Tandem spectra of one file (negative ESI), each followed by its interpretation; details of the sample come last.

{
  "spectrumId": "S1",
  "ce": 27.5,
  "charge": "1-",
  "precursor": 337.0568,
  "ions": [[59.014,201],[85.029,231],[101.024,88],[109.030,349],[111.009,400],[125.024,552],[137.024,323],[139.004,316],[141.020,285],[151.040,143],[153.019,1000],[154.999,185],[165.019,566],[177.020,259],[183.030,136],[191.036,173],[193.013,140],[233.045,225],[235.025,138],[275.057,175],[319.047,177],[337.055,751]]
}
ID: C15H13O9-; most likely C15H14O9 as [M-H]-. No structure assigned.
Assigned peaks: 59.014 = C2H3O2-; 85.029 = C4H5O2-; 101.024 = C4H5O3-; 109.030 = C6H5O2-; 111.009 = C5H3O3-; 125.024 = C6H5O3-; 137.024 = C7H5O3-; 141.020 = C6H5O4-; 151.040 = C8H7O3-; 153.019 = C7H5O4-; 165.019 = C8H5O4-; 177.020 = C9H5O4-; 183.030 = C8H7O5-; 191.036 = C10H7O4-; 193.013 = C9H5O5-; 233.045 = C12H9O5-; 235.025 = C11H7O6-; 275.057 = C14H11O6- (CH2O3 lost); 319.047 = C15H11O8- (H2O lost); 337.055 = C15H13O9- (precursor)

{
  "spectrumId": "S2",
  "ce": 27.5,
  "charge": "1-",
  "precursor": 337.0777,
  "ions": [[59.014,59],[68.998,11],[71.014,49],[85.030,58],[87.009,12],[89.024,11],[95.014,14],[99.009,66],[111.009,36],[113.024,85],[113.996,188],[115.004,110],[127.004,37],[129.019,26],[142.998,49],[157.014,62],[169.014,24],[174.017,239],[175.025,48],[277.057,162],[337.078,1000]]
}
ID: ascorbyl glucoside, C12H18O11, [M-H]-, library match (level 2). SMILES O=C1OC(C(O)CO)C(O)=C1OC1OC(CO)C(O)C(O)C1O Regioisomers cannot be ruled out by MS2. Belongs to Lipids and lipid-like molecules / Fatty Acyls.
Assigned peaks: 59.014 = C2H3O2-; 68.998 = C3HO2-; 71.014 = C3H3O2-; 85.030 = C4H5O2-; 87.009 = C3H3O3-; 89.024 = C3H5O3-; 95.014 = C5H3O2-; 99.009 = C4H3O3-; 111.009 = C5H3O3-; 113.024 = C5H5O3-; 113.996 = C4H2O4-•; 115.004 = C4H3O4-; 127.004 = C5H3O4-; 129.019 = C5H5O4-; 157.014 = C6H5O5-; 169.014 = C7H5O5-; 174.017 = C6H6O6-•; 277.057 = C10H13O9- (C2H4O2 lost); 337.078 = C12H17O11- (precursor)

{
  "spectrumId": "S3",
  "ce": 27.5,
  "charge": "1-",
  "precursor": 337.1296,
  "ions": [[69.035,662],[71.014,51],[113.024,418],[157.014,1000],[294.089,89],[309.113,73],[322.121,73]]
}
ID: C17H21O7-; most likely C17H22O7 as [M-H]-. No structure assigned.
Assigned peaks: 69.035 = C4H5O-; 71.014 = C3H3O2-; 113.024 = C5H5O3-; 157.014 = C6H5O5-

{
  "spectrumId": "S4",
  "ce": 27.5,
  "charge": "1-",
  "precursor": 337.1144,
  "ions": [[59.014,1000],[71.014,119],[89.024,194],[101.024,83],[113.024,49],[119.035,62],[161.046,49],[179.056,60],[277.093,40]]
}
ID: The ion is C13H21O10-.
Assigned peaks: 59.014 = C2H3O2-; 71.014 = C3H3O2-; 89.024 = C3H5O3-; 101.024 = C4H5O3-; 113.024 = C5H5O3-; 119.035 = C4H7O4-; 161.046 = C6H9O5-; 179.056 = C6H11O6-; 277.093 = C11H17O8- (C2H4O2 lost)

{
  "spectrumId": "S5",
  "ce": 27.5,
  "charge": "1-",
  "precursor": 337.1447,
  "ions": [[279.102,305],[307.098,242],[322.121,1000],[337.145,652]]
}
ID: The ion is C21H21O4-.
Assigned peaks: 279.102 = C18H15O3- (C3H6O lost); 307.098 = C19H15O4- (C2H6 lost); 322.121 = C20H18O4-•; 337.145 = C21H21O4- (precursor)

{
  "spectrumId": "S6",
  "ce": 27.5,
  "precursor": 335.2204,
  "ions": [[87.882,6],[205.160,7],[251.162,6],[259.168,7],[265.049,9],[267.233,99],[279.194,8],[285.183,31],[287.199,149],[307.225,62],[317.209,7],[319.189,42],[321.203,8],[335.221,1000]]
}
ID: Not annotated.

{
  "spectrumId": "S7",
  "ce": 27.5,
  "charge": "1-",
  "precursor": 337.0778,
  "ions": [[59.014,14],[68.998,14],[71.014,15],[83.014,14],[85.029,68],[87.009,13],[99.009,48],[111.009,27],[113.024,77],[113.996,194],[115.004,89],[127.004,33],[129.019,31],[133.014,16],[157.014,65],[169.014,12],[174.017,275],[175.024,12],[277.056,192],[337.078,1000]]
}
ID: [M-H]- of ascorbyl glucoside (C12H18O11); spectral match. O=C1OC(C(O)CO)C(O)=C1OC1OC(CO)C(O)C(O)C1O Stereochemistry is not determined. Class: Lipids and lipid-like molecules / Fatty Acyls.
Assigned peaks: 59.014 = C2H3O2-; 68.998 = C3HO2-; 71.014 = C3H3O2-; 83.014 = C4H3O2-; 85.029 = C4H5O2-; 87.009 = C3H3O3-; 99.009 = C4H3O3-; 111.009 = C5H3O3-; 113.024 = C5H5O3-; 113.996 = C4H2O4-•; 115.004 = C4H3O4-; 127.004 = C5H3O4-; 129.019 = C5H5O4-; 157.014 = C6H5O5-; 169.014 = C7H5O5-; 174.017 = C6H6O6-•; 277.056 = C10H13O9- (C2H4O2 lost); 337.078 = C12H17O11- (precursor)

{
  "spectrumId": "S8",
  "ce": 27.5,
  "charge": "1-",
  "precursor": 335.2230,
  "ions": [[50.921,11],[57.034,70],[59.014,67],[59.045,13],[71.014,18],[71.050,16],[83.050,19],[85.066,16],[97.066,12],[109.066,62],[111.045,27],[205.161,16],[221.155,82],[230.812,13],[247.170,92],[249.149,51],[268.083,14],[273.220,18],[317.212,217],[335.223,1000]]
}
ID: The ion is C20H31O4-.
Assigned peaks: 57.034 = C3H5O-; 59.014 = C2H3O2-; 71.014 = C3H3O2-; 71.050 = C4H7O-; 83.050 = C5H7O-; 85.066 = C5H9O-; 97.066 = C6H9O-; 109.066 = C7H9O-; 111.045 = C6H7O2-; 205.161 = C14H21O-; 221.155 = C14H21O2-; 247.170 = C16H23O2- (C4H8O2 lost); 249.149 = C15H21O3- (C5H10O lost); 317.212 = C20H29O3- (H2O lost); 335.223 = C20H31O4- (precursor)

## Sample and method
Species named by the depositors: Taxus wallichiana var. chinensis
MS platform: Q Exactive
Data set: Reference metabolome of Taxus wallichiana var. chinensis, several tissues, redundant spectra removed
